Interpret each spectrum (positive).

spec = Spectrum(spectrum_id="S1", precursor_mz=547.1219, charge_state="1+", ions=[(203.070, 254, "C12H11O3+"), (231.065, 444, "C13H11O4+"), (243.065, 999, "C14H11O4+"), (247.060, 225, "C13H11O5+"), (257.044, 281, "C14H9O5+"), (259.060, 225, "C14H11O5+"), (271.060, 373, "C15H11O5+"), (272.067, 764, "C15H12O5+•"), (273.075, 935, "C15H13O5+"), (529.113, 361, "C29H21O10+ (H2O lost)")])
Assignment: C29H23O11+; most likely C29H22O11 as [M+H]+. No structure assigned. Estimated probability 0.91. RT = 336 s

spec = Spectrum(spectrum_id="S2", precursor_mz=304.2843, charge_state="1+", ions=[(56.050, 47, "C3H6N+"), (58.065, 41, "C3H8N+"), (60.045, 112, "C2H6NO+"), (74.060, 75, "C3H8NO+"), (88.076, 48, "C4H10NO+"), (113.060, 164, "C6H9O2+"), (122.081, 87, "C4H12NO3+"), (256.263, 288, "C16H34NO+ (CH4O2 lost)"), (286.274, 40, "C17H36NO2+ (H2O lost)"), (304.285, 999, "precursor")])
Assignment: Ion formula C17H38NO3+; adduct and structure open. Likely class: Organonitrogen compounds. Estimated probability 0.99. RT = 337 s

spec = Spectrum(spectrum_id="S3", precursor_mz=345.2056, charge_state="1+", ions=[(95.049, 517, "C6H7O+"), (123.044, 696, "C7H7O2+"), (141.054, 543, "C7H9O3+"), (145.101, 782, "C11H13+"), (147.117, 875, "C11H15+"), (187.148, 511, "C14H19+"), (287.164, 644, "C18H23O3+ (C3H6O lost)"), (309.184, 445, "C21H25O2+ (2 H2O lost)"), (327.195, 999, "C21H27O3+ (H2O lost)"), (345.205, 859, "precursor")])
Assignment: Ion formula C21H29O4+; adduct and structure open. Estimated probability 1.00. RT = 338 s

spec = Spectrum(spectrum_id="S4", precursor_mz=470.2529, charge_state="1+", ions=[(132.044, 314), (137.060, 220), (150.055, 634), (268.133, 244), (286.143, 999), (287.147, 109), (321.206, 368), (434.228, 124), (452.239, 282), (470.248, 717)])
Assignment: Not annotated. RT = 339 s

spec = Spectrum(spectrum_id="S5", precursor_mz=413.3045, charge_state="1+", ions=[(67.054, 120, "C5H7+"), (85.065, 512, "C5H9O+"), (113.060, 315, "C6H9O2+"), (143.085, 115, "C11H11+"), (253.195, 999, "C19H25+"), (254.198, 130), (271.205, 674, "C19H27O+"), (283.242, 109, "C21H31+"), (395.294, 177, "C27H39O2+ (H2O lost)"), (413.304, 488, "precursor")])
Assignment: Ion formula C27H41O3+; adduct and structure open. Likely class: Steroids and steroid derivatives. Estimated probability 0.99. RT = 340 s

spec = Spectrum(spectrum_id="S6", precursor_mz=431.3159, charge_state="1+", ions=[(85.065, 489, "C5H9O+"), (113.060, 536, "C6H9O2+"), (215.179, 235, "C16H23+"), (253.195, 999, "C19H25+"), (269.190, 186, "C19H25O+"), (271.205, 336, "C19H27O+"), (283.242, 199, "C21H31+"), (395.294, 411, "C27H39O2+ (2 H2O lost)"), (413.304, 922, "C27H41O3+ (H2O lost)"), (431.315, 847, "precursor")])
Assignment: Ion formula probably C27H43O4+. Likely class: Steroids and steroid derivatives. Estimated probability 0.81. RT = 340 s

spec = Spectrum(spectrum_id="S7", precursor_mz=405.2243, charge_state="1+", ions=[(95.085, 7, "C7H11+"), (107.085, 6), (109.101, 5), (119.085, 6), (327.193, 8, "C19H28NaO3+ (C2H6O3 lost)"), (345.203, 164, "C19H30NaO4+ (C2H4O2 lost)"), (346.206, 20), (387.214, 29, "C21H32NaO5+ (H2O lost)"), (388.119, 7), (405.224, 999, "precursor")])
Assignment: C21H34NaO6+; most likely C21H34O6 as [M+Na]+. No structure assigned. Likely class: Prenol lipids. Estimated probability 0.99. RT = 341 s

spec = Spectrum(spectrum_id="S8", precursor_mz=265.1795, charge_state="1+", ions=[(67.054, 100, "C5H7+"), (81.033, 169, "C5H5O+"), (81.070, 126, "C6H9+"), (93.070, 119, "C7H9+"), (95.049, 97, "C6H7O+"), (107.085, 98, "C8H11+"), (117.070, 92, "C9H9+"), (165.127, 128, "C11H17O+"), (181.086, 193, "C10H13O3+ (C6H12 lost)"), (265.179, 999, "precursor")])
Assignment: Ion formula C16H25O3+; adduct and structure open. Estimated probability 1.00. RT = 341 s

spec = Spectrum(spectrum_id="S9", precursor_mz=410.3047, charge_state="1+", ions=[(81.070, 44, "C6H9+"), (85.065, 79, "C5H9O+"), (95.085, 50, "C7H11+"), (107.085, 52, "C8H11+"), (113.060, 45, "C6H9O2+"), (147.117, 58, "C11H15+"), (159.117, 48, "C12H15+"), (269.190, 112, "C19H25O+"), (351.268, 104, "C25H35O+ (C2H5NO lost)"), (410.305, 999, "precursor")])
Assignment: Ion formula C27H40NO2+; adduct and structure open. Estimated probability 0.93. RT = 341 s

spec = Spectrum(spectrum_id="S10", precursor_mz=321.2417, charge_state="1+", ions=[(62.060, 388), (81.070, 85, "C6H9+"), (99.080, 90, "C6H11O+"), (107.085, 102, "C8H11+"), (109.065, 128, "C7H9O+"), (137.060, 193, "C8H9O2+"), (191.143, 126, "C13H19O+"), (275.237, 236, "C19H31O+ (CH2O2 lost)"), (303.231, 999, "C20H31O2+ (H2O lost)"), (304.234, 121)])
Assignment: C20H33O3+; most likely C20H32O3 as [M+H]+. No structure assigned. Estimated probability 0.92. RT = 342 s

spec = Spectrum(spectrum_id="S11", precursor_mz=307.2264, charge_state="1+", ions=[(81.070, 613, "C6H9+"), (93.070, 429, "C7H9+"), (105.070, 364, "C8H9+"), (109.065, 658, "C7H9O+"), (119.085, 395, "C9H11+"), (121.101, 359), (133.101, 417, "C10H13+"), (137.060, 999, "C8H9O2+"), (289.180, 377), (289.216, 428, "C19H29O2+ (H2O lost)")])
Assignment: Ion formula C19H31O3+; adduct and structure open. Estimated probability 1.00. RT = 343 s

spec = Spectrum(spectrum_id="S12", precursor_mz=429.2990, charge_state="1+", ions=[(85.065, 451, "C5H9O+"), (113.060, 450, "C6H9O2+"), (214.107, 253), (267.174, 213, "C19H23O+"), (269.190, 762, "C19H25O+"), (353.247, 242, "C24H33O2+ (C3H8O2 lost)"), (393.278, 306, "C27H37O2+ (2 H2O lost)"), (411.289, 999, "C27H39O3+ (H2O lost)"), (412.289, 393), (429.299, 691, "precursor")])
Assignment: Ion formula C27H41O4+; adduct and structure open. Likely class: Steroids and steroid derivatives. Estimated probability 1.00. RT = 343 s

spec = Spectrum(spectrum_id="S13", precursor_mz=289.2159, charge_state="1+", ions=[(81.070, 149, "C6H9+"), (95.085, 161, "C7H11+"), (119.085, 175, "C9H11+"), (133.101, 224, "C10H13+"), (147.117, 208, "C11H15+"), (173.132, 157, "C13H17+"), (215.179, 275, "C16H23+ (C3H6O2 lost)"), (239.179, 212, "C18H23+ (CH6O2 lost)"), (257.190, 280, "C18H25O+ (CH4O lost)"), (289.216, 999, "precursor")])
Assignment: Ion formula C19H29O2+; adduct and structure open. Estimated probability 1.00. RT = 344 s

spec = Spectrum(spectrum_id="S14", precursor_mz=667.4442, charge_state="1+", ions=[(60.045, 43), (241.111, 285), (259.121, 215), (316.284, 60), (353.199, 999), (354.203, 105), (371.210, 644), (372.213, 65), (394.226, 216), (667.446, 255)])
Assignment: Not annotated. RT = 345 s

spec = Spectrum(spectrum_id="S15", precursor_mz=391.2471, charge_state="1+", ions=[(81.070, 482, "C6H9+"), (95.085, 520, "C7H11+"), (109.101, 412, "C8H13+"), (121.101, 409), (123.044, 674, "C7H7O2+"), (135.117, 366, "C10H15+"), (191.179, 347, "C14H23+"), (251.200, 538, "C16H27O2+"), (373.237, 438, "C23H33O4+ (H2O lost)"), (391.247, 999, "precursor")])
Assignment: Ion formula C23H35O5+; adduct and structure open. Likely class: Prenol lipids. Estimated probability 1.00. RT = 345 s

spec = Spectrum(spectrum_id="S16", precursor_mz=261.2209, charge_state="1+", ions=[(81.070, 132, "C6H9+"), (93.070, 148, "C7H9+"), (95.085, 117, "C7H11+"), (107.085, 129, "C8H11+"), (121.101, 139), (135.117, 131, "C10H15+"), (146.060, 129), (147.117, 190, "C11H15+"), (243.210, 365, "C18H27+ (H2O lost)"), (261.221, 999, "precursor")])
Assignment: Ion formula C18H29O+; adduct and structure open. Estimated probability 1.00. RT = 345 s

spec = Spectrum(spectrum_id="S17", precursor_mz=561.1014, charge_state="1+", ions=[(245.044, 180, "C13H9O5+"), (273.039, 272, "C14H9O6+"), (285.039, 129, "C15H9O6+"), (481.091, 365, "C28H17O8+ (CH4O4 lost)"), (497.086, 539, "C28H17O9+ (CH2O2 + H2O lost)"), (499.102, 238, "C28H19O9+ (CH2O3 lost)"), (515.096, 189, "C28H19O10+ (CH2O2 lost)"), (525.081, 239, "C29H17O10+ (2 H2O lost)"), (543.091, 578, "C29H19O11+ (H2O lost)"), (561.102, 999, "precursor")])
Assignment: C29H21O12+; most likely C29H20O12 as [M+H]+. No structure assigned. Estimated probability 0.98. RT = 346 s.
Ranked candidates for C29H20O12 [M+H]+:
Alternarlactone B, COc1cc(O)c2c(c1)C1=CC(=O)C3(O)Oc4c(O)cc5oc(=O)c6c(O)cc(OC)cc6c5c4C3C1(C)OC2=O 13%
Verrulactone E, COc1cc(O)c2c(c1)C1=CC(=O)C3(O)c4c(OC)cc(O)c5c(=O)oc6cc(O)c(O)c(c6c45)C3C1(C)OC2=O 10%
none of these 77%

spec = Spectrum(spectrum_id="S18", precursor_mz=458.2527, charge_state="1+", ions=[(95.085, 976, "C7H11+"), (113.096, 568, "C7H13O+"), (119.085, 192, "C9H11+"), (150.055, 357, "C8H8NO2+"), (158.060, 208, "C10H8NO+"), (176.070, 971, "C10H10NO2+"), (270.149, 273, "C17H20NO2+"), (288.159, 999, "C17H22NO3+"), (440.241, 330, "C26H34NO5+ (H2O lost)"), (458.252, 646, "precursor")])
Assignment: Ion formula C26H36NO6+; adduct and structure open. Estimated probability 0.94. RT = 346 s

spec = Spectrum(spectrum_id="S19", precursor_mz=235.1326, charge_state="1+", ions=[(119.085, 77, "C9H11+"), (147.117, 87, "C11H15+ (C3H4O3 lost)"), (157.101, 143, "C12H13+ (C2H6O3 lost)"), (159.117, 156, "C12H15+ (C2H4O3 lost)"), (175.111, 179, "C12H15O+ (C2H4O2 lost)"), (185.096, 112, "C13H13O+ (CH6O2 lost)"), (189.127, 123, "C13H17O+ (CH2O2 lost)"), (191.070, 102, "C11H11O3+ (C3H8 lost)"), (203.106, 109, "C13H15O2+ (CH4O lost)"), (235.132, 999, "precursor")])
Assignment: Ion formula C14H19O3+; adduct and structure open. Likely class: Pyrans. Estimated probability 1.00. RT = 346 s

spec = Spectrum(spectrum_id="S20", precursor_mz=411.2886, charge_state="1+", ions=[(85.065, 561, "C5H9O+"), (113.060, 359, "C6H9O2+"), (159.117, 121, "C12H15+"), (251.179, 126, "C19H23+"), (269.190, 999, "C19H25O+"), (270.193, 132), (293.211, 202, "C18H29O3+"), (297.221, 123, "C21H29O+"), (393.278, 152, "C27H37O2+ (H2O lost)"), (411.288, 395, "precursor")])
Assignment: Ion formula C27H39O3+; adduct and structure open. Likely class: Steroids and steroid derivatives. Estimated probability 1.00. RT = 346 s

spec = Spectrum(spectrum_id="S21", precursor_mz=370.2371, charge_state="1+", ions=[(95.085, 37, "C7H11+"), (109.101, 53, "C8H13+"), (150.055, 39, "C8H8NO2+"), (163.036, 49), (188.070, 35, "C11H10NO2+"), (202.086, 166, "C12H12NO2+"), (268.263, 406), (352.226, 468, "C23H30NO2+ (H2O lost)"), (353.230, 65), (370.237, 999, "precursor")])
Assignment: Ion formula C23H32NO3+; adduct and structure open. Estimated probability 0.99. RT = 348 s

spec = Spectrum(spectrum_id="S22", precursor_mz=293.2108, charge_state="1+", ions=[(81.033, 239, "C5H5O+"), (81.070, 179, "C6H9+"), (83.085, 120, "C6H11+"), (95.049, 169, "C6H7O+"), (109.065, 715, "C7H9O+"), (137.060, 999, "C8H9O2+"), (165.127, 553, "C11H17O+"), (257.080, 98), (275.200, 204, "C18H27O2+ (H2O lost)"), (293.211, 522, "precursor")])
Assignment: Ion formula C18H29O3+; adduct and structure open. Estimated probability 0.99. RT = 348 s

spec = Spectrum(spectrum_id="S23", precursor_mz=354.2625, charge_state="1+", ions=[(67.054, 338, "C5H7+"), (81.070, 484, "C6H9+"), (95.085, 442, "C7H11+"), (151.112, 601, "C10H15O+"), (154.122, 980, "C9H16NO+"), (172.133, 666, "C9H18NO2+"), (196.133, 482, "C11H18NO2+"), (261.221, 351, "C18H29O+ (C2H7NO3 lost)"), (293.211, 999, "C18H29O3+ (C2H7NO lost)"), (354.264, 519, "precursor")])
Assignment: Ion formula C20H36NO4+; adduct and structure open. Estimated probability 0.94. RT = 349 s

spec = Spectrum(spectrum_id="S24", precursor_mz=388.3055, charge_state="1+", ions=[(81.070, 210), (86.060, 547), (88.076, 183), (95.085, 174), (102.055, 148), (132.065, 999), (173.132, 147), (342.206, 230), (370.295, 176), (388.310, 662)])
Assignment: Not annotated. RT = 350 s

spec = Spectrum(spectrum_id="S25", precursor_mz=353.2680, charge_state="1+", ions=[(67.054, 621, "C5H7+"), (81.070, 924, "C6H9+"), (93.070, 395, "C7H9+"), (95.085, 790, "C7H11+"), (109.101, 481, "C8H13+"), (121.101, 420), (154.122, 410), (261.221, 999, "C18H29O+ (C3H8O3 lost)"), (293.211, 494, "C18H29O3+ (C3H8O lost)"), (353.268, 370, "precursor")])
Assignment: Lipid MG 18:3 (C21H36O4, [M+H]+); chains and positions are not fixed. Estimated probability 0.91. RT = 350 s

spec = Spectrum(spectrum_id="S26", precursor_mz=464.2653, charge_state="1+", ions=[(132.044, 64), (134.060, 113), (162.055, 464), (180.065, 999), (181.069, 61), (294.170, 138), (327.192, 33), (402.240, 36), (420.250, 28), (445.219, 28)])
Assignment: No confident match or formula. RT = 352 s

spec = Spectrum(spectrum_id="S27", precursor_mz=367.2470, charge_state="1+", ions=[(67.054, 344, "C5H7+"), (81.070, 999, "C6H9+"), (95.085, 440, "C7H11+"), (109.065, 506, "C7H9O+"), (123.117, 302, "C9H15+"), (137.060, 729, "C8H9O2+"), (147.117, 343, "C11H15+"), (165.091, 295, "C10H13O2+"), (307.227, 307, "C19H31O3+ (C2H4O2 lost)"), (367.250, 300, "precursor")])
Assignment: Ion formula C21H35O5+; adduct and structure open. Estimated probability 0.99. RT = 352 s

spec = Spectrum(spectrum_id="S28", precursor_mz=280.2632, charge_state="1+", ions=[(67.054, 97, "C5H7+"), (69.070, 71, "C5H9+"), (79.054, 46, "C6H7+"), (81.070, 123, "C6H9+"), (83.085, 56, "C6H11+"), (95.085, 122, "C7H11+"), (109.101, 53, "C8H13+"), (250.253, 76, "C17H32N+ (CH2O lost)"), (262.252, 50, "C18H32N+ (H2O lost)"), (280.263, 999, "precursor")])
Assignment: Ion formula C18H34NO+; adduct and structure open. Estimated probability 0.99. RT = 353 s

spec = Spectrum(spectrum_id="S29", precursor_mz=330.2627, charge_state="1+", ions=[(67.054, 429, "C5H7+"), (81.070, 515, "C6H9+"), (95.085, 412, "C7H11+"), (109.101, 999, "C8H13+"), (135.117, 310, "C10H15+"), (173.117, 492, "C9H17O3+"), (175.097, 353, "C8H15O4+"), (268.263, 792, "C17H34NO+ (CH2O3 lost)"), (277.216, 288, "C18H29O2+ (2 H2O + NH3 lost)"), (313.218, 534)])
Assignment: Ion formula C18H36NO4+; adduct and structure open. Estimated probability 1.00. RT = 354 s

spec = Spectrum(spectrum_id="S30", precursor_mz=414.2265, charge_state="1+", ions=[(105.070, 143, "C8H9+"), (119.085, 999, "C9H11+"), (161.132, 153, "C12H17+"), (164.070, 335, "C9H10NO2+"), (182.081, 154, "C9H12NO3+"), (225.163, 99, "C17H21+"), (226.107, 221, "C11H16NO4+"), (328.190, 93, "C20H26NO3+ (C4H6O2 lost)"), (386.232, 109, "C23H32NO4+ (CO lost)"), (414.224, 173, "precursor")])
Assignment: Ion formula C24H32NO5+; adduct and structure open. Estimated probability 0.98. RT = 355 s

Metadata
Species: Alternaria
Instrument: Q Exactive
Preparation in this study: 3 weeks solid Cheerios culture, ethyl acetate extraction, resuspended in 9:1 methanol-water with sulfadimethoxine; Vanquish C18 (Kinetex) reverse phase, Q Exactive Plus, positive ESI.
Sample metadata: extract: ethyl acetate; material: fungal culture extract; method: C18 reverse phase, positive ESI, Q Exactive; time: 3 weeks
Dataset: Chemical and Genetic Fungal Diversity
